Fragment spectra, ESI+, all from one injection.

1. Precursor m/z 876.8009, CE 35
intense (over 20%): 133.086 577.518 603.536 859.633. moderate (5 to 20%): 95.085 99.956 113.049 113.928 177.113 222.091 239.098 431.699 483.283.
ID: Fragments: 603.536 C39H71O4+, 577.518 C37H69O4+, 95.085 C7H11+. Level 3: TG 52:2 | C55H102O6 | [M+NH4]+. RT = 14.7 min

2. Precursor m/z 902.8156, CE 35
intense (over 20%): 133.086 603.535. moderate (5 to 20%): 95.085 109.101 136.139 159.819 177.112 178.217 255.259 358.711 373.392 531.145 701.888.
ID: Level 3: TG 54:3 | C57H104O6 | [M+NH4]+. RT = 14.7 min

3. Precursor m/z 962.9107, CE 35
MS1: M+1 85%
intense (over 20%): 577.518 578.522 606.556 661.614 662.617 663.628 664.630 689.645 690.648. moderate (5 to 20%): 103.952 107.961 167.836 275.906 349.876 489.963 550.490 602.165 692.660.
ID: Level 3: TG 58:1 | C61H116O6 | [M+NH4]+. RT = 14.8 min

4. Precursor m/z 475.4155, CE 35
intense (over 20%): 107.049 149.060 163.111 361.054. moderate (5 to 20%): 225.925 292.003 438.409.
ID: Ion C31H55O3+, likely [M+H]+ of C31H54O3; structure open. Likely class: Fatty Acyls. RT = 14.8 min.
Chance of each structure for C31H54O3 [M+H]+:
  octadecyl 3-(3-tert-butyl-4-hydroxyphenyl)propanoate, CCCCCCCCCCCCCCCCCCOC(=O)CCc1ccc(O)c(C(C)(C)C)c1 0.48
  not listed 0.52

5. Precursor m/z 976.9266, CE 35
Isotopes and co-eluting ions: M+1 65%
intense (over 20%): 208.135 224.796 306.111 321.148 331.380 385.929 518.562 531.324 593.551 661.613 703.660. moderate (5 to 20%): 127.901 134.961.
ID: Ion formula C62H122NO6+; adduct and structure open. Likely class: Glycerolipids. RT = 14.8 min

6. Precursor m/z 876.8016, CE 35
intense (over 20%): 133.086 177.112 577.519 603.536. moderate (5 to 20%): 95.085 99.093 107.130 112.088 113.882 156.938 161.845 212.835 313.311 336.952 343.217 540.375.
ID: Main product ions: 603.536 C39H71O4+, 577.519 C37H69O4+, 313.311 C20H41O2+, 95.085 C7H11+. Best ion formula, uncertain: C55H106NO6+. RT = 14.8 min

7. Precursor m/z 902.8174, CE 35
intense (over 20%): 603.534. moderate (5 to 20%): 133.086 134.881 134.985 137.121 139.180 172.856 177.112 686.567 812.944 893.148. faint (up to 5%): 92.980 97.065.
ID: Best ion formula, uncertain: C57H108NO6+. RT = 14.8 min

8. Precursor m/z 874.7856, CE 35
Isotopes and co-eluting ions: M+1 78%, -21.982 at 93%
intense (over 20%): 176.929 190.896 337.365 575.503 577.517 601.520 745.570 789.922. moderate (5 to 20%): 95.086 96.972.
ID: [M+NH4]+ of TG 52:3, C55H100O6 (rule-based lipid annotation). RT = 14.8 min

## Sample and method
Organism or sample type: Homo sapiens
MS platform: Obitrap ID-X Tribrid
Sample metadata: time: 834 days post-mortem; decomposition stage: Skeletonised; material: tibial bone; method: reversed-phase C18, positive ESI, lipidomics; clinical group: deceased body donor
Study: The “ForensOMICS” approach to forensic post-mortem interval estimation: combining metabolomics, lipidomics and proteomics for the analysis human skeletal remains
